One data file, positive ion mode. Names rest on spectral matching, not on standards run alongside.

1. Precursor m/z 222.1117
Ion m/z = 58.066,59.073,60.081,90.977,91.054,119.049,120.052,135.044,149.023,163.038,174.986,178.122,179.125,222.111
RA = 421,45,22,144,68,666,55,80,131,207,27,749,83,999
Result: The ion is C12H16NO3+. Confidence 1.00. Retention time: 167 s.
Peak assignments: m/z 222.111 precursor; m/z 178.122 C11H16NO+ loss of CO2; m/z 163.038 C9H7O3+ loss of C3H9N; m/z 149.023 C8H5O3+ loss of C4H11N; m/z 135.044 C8H7O2+ loss of C4H9NO; m/z 119.049 C8H7O+ loss of C4H9NO2; m/z 91.054 C7H7+ loss of C5H9NO3; m/z 58.066 C3H8N+ loss of C9H8O3
Structure candidates for C12H16NO3 [M]+, most likely first: C[N+](C)(C)CC(=O)c1ccc(C(=O)O)cc1 (in silico), p=0.09; C[N+](C)(C)C(C(=O)O)C(=O)c1ccccc1 (in silico), p=0.07; other, p=0.84

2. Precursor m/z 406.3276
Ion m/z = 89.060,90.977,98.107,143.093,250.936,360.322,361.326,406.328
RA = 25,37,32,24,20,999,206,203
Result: The ion is C23H45NNaO3+. Another ion of the same compound would help confirm this. Confidence 0.97. Retention time: 164 s.
Peak assignments: m/z 406.328 precursor; m/z 360.322 C22H43NNaO+ loss of CH2O2

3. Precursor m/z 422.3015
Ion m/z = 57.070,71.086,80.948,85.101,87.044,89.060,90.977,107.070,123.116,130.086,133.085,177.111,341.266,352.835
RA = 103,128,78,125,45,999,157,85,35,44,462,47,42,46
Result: The ion is C23H45KNO3+. Another ion of the same compound would help confirm this. Confidence 0.91. Retention time: 138 s.
Peak assignments: m/z 130.086 C6H12NO2+; m/z 107.070 C4H11O3+; m/z 87.044 C4H7O2+; m/z 85.101 C6H13+; m/z 71.086 C5H11+; m/z 57.070 C4H9+

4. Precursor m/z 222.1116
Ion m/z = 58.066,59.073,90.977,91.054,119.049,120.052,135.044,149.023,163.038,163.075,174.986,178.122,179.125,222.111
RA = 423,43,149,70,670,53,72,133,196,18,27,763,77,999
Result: The ion is C12H16NO3+. Confidence 1.00. Retention time: 145 s.
Peak assignments: m/z 222.111 precursor; m/z 178.122 C11H16NO+ loss of CO2; m/z 163.038 C9H7O3+ loss of C3H9N; m/z 149.023 C8H5O3+ loss of C4H11N; m/z 135.044 C8H7O2+ loss of C4H9NO; m/z 119.049 C8H7O+ loss of C4H9NO2; m/z 91.054 C7H7+ loss of C5H9NO3; m/z 58.066 C3H8N+ loss of C9H8O3
Structure candidates for C12H16NO3 [M]+, most likely first: C[N+](C)(C)CC(=O)c1ccc(C(=O)O)cc1 (in silico), p=0.09; C[N+](C)(C)C(C(=O)O)C(=O)c1ccccc1 (in silico), p=0.07; other, p=0.84

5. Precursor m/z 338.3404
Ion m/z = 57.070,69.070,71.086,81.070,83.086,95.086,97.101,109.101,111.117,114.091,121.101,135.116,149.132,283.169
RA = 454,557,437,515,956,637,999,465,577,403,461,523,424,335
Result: The ion is C22H44NO+. Confidence 0.98. Retention time: 172 s.
Peak assignments: m/z 149.132 C11H17+ loss of C11H27NO; m/z 135.116 C10H15+; m/z 114.091 C6H12NO+; m/z 111.117 C8H15+; m/z 109.101 C8H13+; m/z 97.101 C7H13+; m/z 95.086 C7H11+; m/z 83.086 C6H11+; m/z 81.070 C6H9+; m/z 71.086 C5H11+; m/z 69.070 C5H9+; m/z 57.070 C4H9+

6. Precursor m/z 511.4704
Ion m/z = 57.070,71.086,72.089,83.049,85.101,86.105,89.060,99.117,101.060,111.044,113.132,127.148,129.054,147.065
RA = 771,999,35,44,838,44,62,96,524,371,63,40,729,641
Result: The ion is C32H63O4+. Class: Fatty Acyls. Confidence 0.98. Retention time: 163 s.
Peak assignments: m/z 147.065 C6H11O4+; m/z 129.054 C6H9O3+; m/z 113.132 C8H17+; m/z 111.044 C6H7O2+; m/z 101.060 C5H9O2+; m/z 99.117 C7H15+; m/z 85.101 C6H13+; m/z 83.049 C5H7O+; m/z 71.086 C5H11+; m/z 57.070 C4H9+

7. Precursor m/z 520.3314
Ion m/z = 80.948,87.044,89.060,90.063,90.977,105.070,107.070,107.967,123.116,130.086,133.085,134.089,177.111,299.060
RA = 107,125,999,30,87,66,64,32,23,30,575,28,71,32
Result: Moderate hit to undecaethylene glycol, OCCOCCOCCOCCOCCOCCOCCOCCOCCOCCOCCO; C22H46O12 as [M+NH4]+. The formula is firmer than the structure. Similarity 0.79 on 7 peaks. Retention time: 149 s.
Peak assignments: m/z 177.111 C8H17O4+; m/z 133.085 C6H13O3+; m/z 89.060 C4H9O2+; m/z 87.044 C4H7O2+

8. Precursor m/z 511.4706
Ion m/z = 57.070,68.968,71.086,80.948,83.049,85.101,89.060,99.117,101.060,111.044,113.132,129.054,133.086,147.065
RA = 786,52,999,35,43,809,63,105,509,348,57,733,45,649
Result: The ion is C32H63O4+. Confidence 0.98. Retention time: 173 s.
Peak assignments: m/z 147.065 C6H11O4+; m/z 129.054 C6H9O3+; m/z 113.132 C8H17+; m/z 111.044 C6H7O2+; m/z 101.060 C5H9O2+; m/z 99.117 C7H15+; m/z 85.101 C6H13+; m/z 83.049 C5H7O+; m/z 71.086 C5H11+; m/z 57.070 C4H9+

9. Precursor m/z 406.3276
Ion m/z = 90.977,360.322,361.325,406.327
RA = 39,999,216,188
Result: The ion is C23H45NNaO3+. Another ion of the same compound would help confirm this. Confidence 0.97. Retention time: 153 s.
Peak assignments: m/z 406.327 precursor; m/z 360.322 C22H43NNaO+ loss of CH2O2

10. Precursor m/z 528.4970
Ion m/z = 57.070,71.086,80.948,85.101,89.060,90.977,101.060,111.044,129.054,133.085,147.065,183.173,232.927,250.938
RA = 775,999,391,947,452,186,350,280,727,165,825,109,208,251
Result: The ion is C32H66NO4+. Another ion of the same compound would help confirm this. Confidence 0.93. Retention time: 159 s.
Peak assignments: m/z 183.173 C12H23O+; m/z 147.065 C6H11O4+; m/z 129.054 C6H9O3+; m/z 111.044 C6H7O2+; m/z 101.060 C5H9O2+; m/z 85.101 C6H13+; m/z 71.086 C5H11+; m/z 57.070 C4H9+

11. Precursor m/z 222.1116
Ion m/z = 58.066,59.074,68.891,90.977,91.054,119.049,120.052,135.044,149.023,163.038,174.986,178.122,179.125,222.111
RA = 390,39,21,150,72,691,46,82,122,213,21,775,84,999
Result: The ion is C12H16NO3+. Confidence 1.00. Retention time: 156 s.
Peak assignments: m/z 222.111 precursor; m/z 178.122 C11H16NO+ loss of CO2; m/z 163.038 C9H7O3+ loss of C3H9N; m/z 149.023 C8H5O3+ loss of C4H11N; m/z 135.044 C8H7O2+ loss of C4H9NO; m/z 119.049 C8H7O+ loss of C4H9NO2; m/z 91.054 C7H7+ loss of C5H9NO3; m/z 58.066 C3H8N+ loss of C9H8O3
Structure candidates for C12H16NO3 [M]+, most likely first: C[N+](C)(C)CC(=O)c1ccc(C(=O)O)cc1 (in silico), p=0.09; C[N+](C)(C)C(C(=O)O)C(=O)c1ccccc1 (in silico), p=0.07; other, p=0.84

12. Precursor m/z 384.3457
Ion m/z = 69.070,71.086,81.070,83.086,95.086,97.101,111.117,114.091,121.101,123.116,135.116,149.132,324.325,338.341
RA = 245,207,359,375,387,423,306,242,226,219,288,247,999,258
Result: The ion is C23H46NO3+. Confidence 0.99. Retention time: 146 s.
Peak assignments: m/z 338.341 C22H44NO+ loss of CH2O2; m/z 324.325 C21H42NO+ loss of C2H4O2; m/z 149.132 C11H17+; m/z 135.116 C10H15+; m/z 114.091 C6H12NO+; m/z 111.117 C8H15+; m/z 97.101 C7H13+; m/z 95.086 C7H11+; m/z 83.086 C6H11+; m/z 81.070 C6H9+; m/z 71.086 C5H11+; m/z 69.070 C5H9+

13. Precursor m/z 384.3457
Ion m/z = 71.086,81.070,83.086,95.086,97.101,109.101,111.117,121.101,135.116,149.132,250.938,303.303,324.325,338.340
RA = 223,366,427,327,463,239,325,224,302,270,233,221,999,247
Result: The ion is C23H46NO3+. Confidence 0.99. Retention time: 168 s.
Peak assignments: m/z 338.340 C22H44NO+ loss of CH2O2; m/z 324.325 C21H42NO+ loss of C2H4O2; m/z 303.303 C22H39+ loss of CH7NO3; m/z 149.132 C11H17+; m/z 135.116 C10H15+; m/z 111.117 C8H15+; m/z 109.101 C8H13+; m/z 97.101 C7H13+; m/z 95.086 C7H11+; m/z 83.086 C6H11+; m/z 81.070 C6H9+; m/z 71.086 C5H11+

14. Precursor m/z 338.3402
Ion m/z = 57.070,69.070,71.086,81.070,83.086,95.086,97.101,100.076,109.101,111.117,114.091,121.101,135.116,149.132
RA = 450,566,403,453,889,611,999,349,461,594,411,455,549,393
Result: The ion is C22H44NO+. Confidence 0.99. Retention time: 151 s.
Peak assignments: m/z 149.132 C11H17+ loss of C11H27NO; m/z 135.116 C10H15+; m/z 114.091 C6H12NO+; m/z 111.117 C8H15+; m/z 109.101 C8H13+; m/z 100.076 C5H10NO+; m/z 97.101 C7H13+; m/z 95.086 C7H11+; m/z 83.086 C6H11+; m/z 81.070 C6H9+; m/z 71.086 C5H11+; m/z 69.070 C5H9+; m/z 57.070 C4H9+

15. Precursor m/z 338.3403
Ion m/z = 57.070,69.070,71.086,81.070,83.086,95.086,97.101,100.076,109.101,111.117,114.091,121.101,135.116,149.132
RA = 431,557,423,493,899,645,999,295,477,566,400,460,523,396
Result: The ion is C22H44NO+. Confidence 1.00. Retention time: 161 s.
Peak assignments: m/z 149.132 C11H17+ loss of C11H27NO; m/z 135.116 C10H15+; m/z 114.091 C6H12NO+; m/z 111.117 C8H15+; m/z 109.101 C8H13+; m/z 100.076 C5H10NO+; m/z 97.101 C7H13+; m/z 95.086 C7H11+; m/z 83.086 C6H11+; m/z 81.070 C6H9+; m/z 71.086 C5H11+; m/z 69.070 C5H9+; m/z 57.070 C4H9+

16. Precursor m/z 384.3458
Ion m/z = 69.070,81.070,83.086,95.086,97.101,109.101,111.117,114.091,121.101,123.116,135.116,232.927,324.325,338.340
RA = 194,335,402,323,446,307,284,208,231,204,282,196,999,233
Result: The ion is C23H46NO3+. Confidence 0.99. Retention time: 157 s.
Peak assignments: m/z 338.340 C22H44NO+ loss of CH2O2; m/z 324.325 C21H42NO+ loss of C2H4O2; m/z 135.116 C10H15+; m/z 114.091 C6H12NO+; m/z 111.117 C8H15+; m/z 109.101 C8H13+; m/z 97.101 C7H13+; m/z 95.086 C7H11+; m/z 83.086 C6H11+; m/z 81.070 C6H9+; m/z 69.070 C5H9+

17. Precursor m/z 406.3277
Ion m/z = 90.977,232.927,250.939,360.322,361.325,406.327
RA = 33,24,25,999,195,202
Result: The ion is C23H45NNaO3+. Another ion of the same compound would help confirm this. Confidence 0.97. Retention time: 174 s.
Peak assignments: m/z 406.327 precursor; m/z 360.322 C22H43NNaO+ loss of CH2O2

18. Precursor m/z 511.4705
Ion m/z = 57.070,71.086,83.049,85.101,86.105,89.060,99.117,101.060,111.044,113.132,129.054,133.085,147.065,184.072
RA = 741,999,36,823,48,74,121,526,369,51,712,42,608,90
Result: The ion is C32H63O4+. Confidence 0.98. Retention time: 152 s.
Peak assignments: m/z 147.065 C6H11O4+; m/z 129.054 C6H9O3+; m/z 113.132 C8H17+; m/z 111.044 C6H7O2+; m/z 101.060 C5H9O2+; m/z 99.117 C7H15+; m/z 85.101 C6H13+; m/z 71.086 C5H11+; m/z 57.070 C4H9+

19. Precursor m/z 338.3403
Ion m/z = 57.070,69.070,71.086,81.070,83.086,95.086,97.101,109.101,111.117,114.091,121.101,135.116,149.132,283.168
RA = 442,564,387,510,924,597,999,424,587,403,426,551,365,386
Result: FA 22:1 amide, C22H43NO, [M+H]+ (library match). Retention time: 140 s.
Peak assignments: m/z 149.132 C11H17+ loss of C11H27NO; m/z 135.116 C10H15+; m/z 114.091 C6H12NO+; m/z 111.117 C8H15+; m/z 109.101 C8H13+; m/z 97.101 C7H13+; m/z 95.086 C7H11+; m/z 83.086 C6H11+; m/z 81.070 C6H9+; m/z 71.086 C5H11+; m/z 69.070 C5H9+; m/z 57.070 C4H9+

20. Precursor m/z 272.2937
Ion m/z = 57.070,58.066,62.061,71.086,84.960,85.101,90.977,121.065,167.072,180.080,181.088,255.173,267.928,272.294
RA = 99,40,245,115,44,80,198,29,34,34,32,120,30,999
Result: Likely formula C17H37NO ([M+H]+, ion C17H38NO+). Confidence 0.94. Retention time: 139 s.
Peak assignments: m/z 272.294 precursor; m/z 85.101 C6H13+ loss of C11H25NO; m/z 71.086 C5H11+; m/z 62.061 C2H8NO+; m/z 58.066 C3H8N+; m/z 57.070 C4H9+

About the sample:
Species: Mus musculus
Acquired on: Q Exactive Plus
Treatment: imidacloprid
Material: cells
Strain: Neuro-2a
Study: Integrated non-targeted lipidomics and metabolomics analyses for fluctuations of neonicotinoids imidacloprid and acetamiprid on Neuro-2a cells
